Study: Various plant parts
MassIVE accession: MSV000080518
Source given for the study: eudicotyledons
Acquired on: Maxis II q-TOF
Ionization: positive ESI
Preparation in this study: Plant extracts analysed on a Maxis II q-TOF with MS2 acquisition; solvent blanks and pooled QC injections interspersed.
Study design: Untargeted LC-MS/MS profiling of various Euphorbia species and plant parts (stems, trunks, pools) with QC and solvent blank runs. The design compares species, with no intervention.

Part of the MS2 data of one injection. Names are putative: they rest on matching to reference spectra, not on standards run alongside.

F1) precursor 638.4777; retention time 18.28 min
109.1003:16[C8H13+] 121.1005:14 181.0846:48[C10H13O3+] 189.1622:20 191.1772:22 203.1788:18 229.1909:17 325.2820:39 407.3672:82[C30H47+] 408.3709:15 409.3770:27 423.3605:15[C30H47O+] 441.3682:100[C30H49O2+] 602.4861:20
Ion C40H64NO5+, likely [M+NH4]+ of C40H60O5; structure open. (p = 0.92)

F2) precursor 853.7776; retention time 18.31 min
95.0832:4 109.1002:4 123.1150:2 163.1502:3 191.1777:9 203.1812:3 205.1948:12[C15H25+] 217.2000:3 219.2072:16 249.2215:2 409.3770:13 427.3908:100[C30H51O+] 427.4530:5[C28H59O2+] 428.3912:23
The ion is C60H101O2+. (p = 0.93)

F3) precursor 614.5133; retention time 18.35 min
95.0847:9[C7H11+] 109.1006:6[C8H13+] 123.1166:6 137.1316:19[C10H17+] 149.1330:7 163.1476:7 171.1001:14[C9H15O3+] 189.1110:24[C9H17O4+] 191.1783:9 219.2092:8[C16H27+] 259.2404:14[C19H31+] 271.2400:7[C20H31+] 409.3801:100[C30H49+] 410.3830:22
Ion C39H68NO4+, likely [M+NH4]+ of C39H64O4; structure open. (p = 0.98)

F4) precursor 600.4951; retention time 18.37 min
95.0863:10[C7H11+] 109.1002:7[C8H13+] 137.1293:9 157.0860:18[C8H13O3+] 175.0921:16 177.1615:10[C13H21+] 191.1745:11 205.1942:11[C15H25+] 219.2082:7[C16H27+] 245.2216:8 257.2265:10[C19H29+] 271.2386:35[C20H31+] 409.3795:100[C30H49+] 410.3852:13
Ion C38H66NO4+, likely [M+NH4]+ of C38H62O4; structure open. Likely class: Prenol lipids. (p = 0.95)

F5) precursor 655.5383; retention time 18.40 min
121.0990:33 123.1197:25 135.1236:28 149.1315:32 163.1469:47 175.1465:33[C13H19+] 191.1809:25 203.1787:28 205.1921:32[C10H25N2O2+] 299.2676:29[C17H35N2O2+] 409.3802:72 423.3936:100 424.3900:40 439.3548:38
The ion is C41H71N2O4+. Another ion of the same compound would help confirm this. (p = 0.95)

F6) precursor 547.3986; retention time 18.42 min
71.0857:1[C5H11+] 113.1301:6 193.0144:16[C9H5O5+] 211.0204:3 305.1359:100[C17H21O5+] 306.1386:8 323.1478:26[C17H23O6+] 323.2151:1 324.1492:6 435.2672:2
C33H54O6, seen as [M+H]+. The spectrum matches Tris(2-ethylhexyl)trimellitate, CCCCC(CC)COC(=O)c1ccc(C(=O)OCC(CC)CCCC)c(C(=O)OCC(CC)CCCC)c1 (MSI level 2). Regioisomers cannot be ruled out by MS2.

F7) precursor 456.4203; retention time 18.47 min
95.0860:17[C7H11+] 109.1002:24[C8H13+] 123.1168:24 135.1163:15 149.1319:30 163.1470:27 205.1931:14[C15H25+] 219.1744:33[C15H23O+] 219.2097:55[C16H27+] 297.2569:13[C22H33+] 315.2654:14[C22H35O+] 355.2956:12[C25H39O+] 439.3913:100[C31H51O+ (loss of NH3)] 440.3955:23
Ion C31H54NO+, likely [M+NH4]+ of C31H50O; structure open. (p = 0.90)

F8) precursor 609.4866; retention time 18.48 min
95.0852:25[C7H11+] 121.1006:21 135.1171:22 147.1172:17[C11H15+] 149.1316:25 161.1312:27 163.1478:36 189.1625:49 191.1782:41 203.1789:100 217.1944:26[C16H25+] 325.2881:17[C24H37+] 441.3716:80[C30H49O2+] 609.4852:43[precursor]
The ion is C40H65O4+. Likely class: Prenol lipids. (p = 1.00)

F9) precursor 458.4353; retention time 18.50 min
95.0853:14[C7H11+] 109.1006:16[C8H13+] 123.1166:14 149.1321:18 163.1472:23 177.1627:15[C13H21+] 189.1619:17 191.1787:100 203.1781:22 219.2091:17[C16H27+] 233.2239:15[C17H29+] 423.3971:83[C31H51+ (loss of H2O + NH3)] 424.3988:16 441.4067:52[C31H53O+ (loss of NH3)]
The ion is C31H56NO+. (p = 0.98)

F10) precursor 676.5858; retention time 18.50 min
95.0850:15[C7H11+] 109.1003:39[C8H13+] 135.1158:28 161.1323:17 189.1625:42 191.1792:100 203.1783:26 217.1938:60[C16H25+] 299.2709:19[C22H35+] 325.2860:44[C24H37+] 343.2972:37[C24H39O+] 407.3647:57 441.3715:18 607.5389:24
Ion C42H78NO5+, likely [M+NH4]+ of C42H74O5; structure open. (p = 0.94)

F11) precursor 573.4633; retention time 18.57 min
95.0850:22[C7H11+] 107.0484:11[C7H7O+] 109.0991:21[C8H13+] 123.1188:15 149.0969:23[C10H13O+] 175.1499:11 187.1506:13 189.1629:15 191.1789:13 219.2075:15 229.1927:14[C17H25+] 407.3668:100[C30H47+] 408.3677:24 573.4587:25[precursor]
The ion is C40H61O2+. (p = 0.91)

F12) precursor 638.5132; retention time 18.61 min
107.0836:3 109.1025:3 137.1320:6[C10H17+] 149.0963:3 149.1323:3 179.1815:3 191.1791:5 195.1025:20[C11H15O3+] 203.1767:4 213.1118:100[C11H17O4+] 214.1170:4 219.2160:4 409.3835:42[C30H49+] 410.3828:7
Ion C41H68NO4+, likely [M+NH4]+ of C41H64O4; structure open. Likely class: Prenol lipids. (p = 0.94)

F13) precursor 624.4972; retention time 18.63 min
181.0860:11[C10H13O3+] 191.1794:17 199.0966:31[C10H15O4+] 203.1809:20 205.1939:13[C15H25+] 217.1918:10 229.1953:9[C17H25+] 325.2852:31[C24H37+] 407.3672:44[C30H47+] 408.3725:12 409.3799:29[C30H49+] 410.3813:10 441.3694:100[C30H49O2+] 442.3775:16
Ion C40H66NO4+, likely [M+NH4]+ of C40H62O4; structure open. (p = 0.95)

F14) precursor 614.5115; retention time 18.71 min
95.0851:10[C7H11+] 109.1013:10[C8H13+] 149.1322:11 163.1481:15 191.1766:14 203.1785:25 205.1928:18[C15H25+] 219.2095:20[C16H27+] 247.2387:15[C18H31+] 259.2414:14[C19H31+] 261.2593:10[C19H33+] 409.3819:100[C30H49+] 410.3851:39 597.4863:17[C39H65O4+ (loss of NH3)]
Ion C39H68NO4+, likely [M+NH4]+ of C39H64O4; structure open. (p = 0.94)

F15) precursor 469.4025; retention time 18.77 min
95.0867:15[C7H11+] 109.1015:22[C8H13+] 123.1155:15 149.1326:15 163.1491:21 191.1791:100 203.1779:10 205.1931:37[C15H25+] 219.2096:73[C16H27+] 409.3820:38[C30H49+ (loss of C2H4O2)] 410.3802:11 435.4536:17 453.4637:14 469.4024:34[precursor]
The ion is C32H53O2+. Likely class: Prenol lipids. (p = 0.99)

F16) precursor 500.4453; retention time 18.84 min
137.1338:14[C10H17+] 149.1335:12 163.1476:20 177.1626:13[C13H21+] 191.1802:46 217.1960:12[C16H25+] 219.2108:10[C16H27+] 231.2092:10[C17H27+] 233.2253:30[C17H29+] 285.2587:10[C21H33+] 423.3977:100[C31H51+ (loss of C2H7NO2)] 423.4459:11 424.3986:19 483.4166:23[C33H55O2+ (loss of NH3)]
Ion C33H58NO2+, likely [M+NH4]+ of C33H54O2; structure open. (p = 0.92)

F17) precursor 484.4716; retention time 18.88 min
95.0846:5[C7H11+] 97.1019:5[C7H13+] 109.1015:11[C8H13+] 111.1191:6 123.1160:5 191.1795:19 192.1842:6 389.4145:7[C28H53+ (loss of C2H9NO3)] 407.4241:38[C28H55O+ (loss of C2H7NO2)] 408.4281:9 423.4016:7 424.4026:6 467.4477:100[C30H59O3+ (loss of NH3)] 468.4476:19
Ion C30H62NO3+, likely [M+NH4]+ of C30H58O3; structure open. (p = 0.94).
Possible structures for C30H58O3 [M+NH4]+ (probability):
- 11-oxooctacosyl acetate, CCCCCCCCCCCCCCCCCC(=O)CCCCCCCCCCOC(C)=O 10%
- not listed 90%

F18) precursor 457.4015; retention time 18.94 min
95.0859:21[C7H11+] 109.1007:27[C8H13+] 123.1155:14 149.1341:14 163.1479:17 177.1628:14[C13H21+] 191.1766:33 195.1374:20[C12H19O2+] 205.1946:71[C15H25+] 209.1538:19[C13H21O2+] 219.2102:38[C16H27+] 237.1859:17[C15H25O2+] 251.2019:20[C16H27O2+] 457.4033:100[precursor]
The ion is C31H53O2+. Another ion of the same compound would help confirm this. (p = 0.92)

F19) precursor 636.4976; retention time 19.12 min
95.0861:11[C7H11+] 109.1013:17[C8H13+] 123.1167:13 149.1324:12 163.1480:18 177.1627:10[C13H21+] 191.1771:11 203.1789:33 205.1944:13[C15H25+] 217.1940:13[C16H25+] 219.2111:10[C16H27+] 299.2707:15[C22H35+] 423.3973:100[C31H51+] 424.3987:15
Ion C41H66NO4+, likely [M+NH4]+ of C41H62O4; structure open. (p = 0.94)

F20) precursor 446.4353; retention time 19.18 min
95.0869:16[C7H11+] 109.1003:12[C8H13+] 123.1177:10 137.1324:10[C10H17+] 165.1620:9[C12H21+] 189.1618:8 191.1780:94 203.1789:26 207.2072:8 221.2261:21[C16H29+] 411.3961:100[C30H51+ (loss of H2O + NH3)] 412.3986:21 429.4073:83[C30H53O+ (loss of NH3)] 430.4117:22
Ion C30H56NO+, likely [M+NH4]+ of C30H52O; structure open. (p = 0.96)

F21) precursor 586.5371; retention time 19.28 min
85.1037:4 97.1029:5 109.1027:6[C8H13+] 135.1136:4 159.1027:7[C8H15O3+] 239.2333:6 313.2723:58[C19H37O3+] 314.2747:5 409.3804:8 410.3875:9 411.3872:4[C26H51O3+] 551.4996:100[C35H67O4+ (loss of H2O + NH3)] 551.5685:5 552.5038:15
Lipid: DG 16:0_16:0 (C35H68O5, [M+NH4]+). Branching and the place of the chain on the backbone are not determined.

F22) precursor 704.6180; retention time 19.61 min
109.1018:42[C8H13+] 135.1187:31 175.1477:16[C13H19+] 187.1489:15[C14H19+] 189.1633:38 191.1790:100 203.1790:26 217.1931:55[C16H25+] 299.2698:16[C22H35+] 325.2882:46[C24H37+] 343.2980:28[C24H39O+] 407.3669:48 441.3718:23 635.5771:23
Ion C44H82NO5+, likely [M+NH4]+ of C44H78O5; structure open. (p = 0.94)
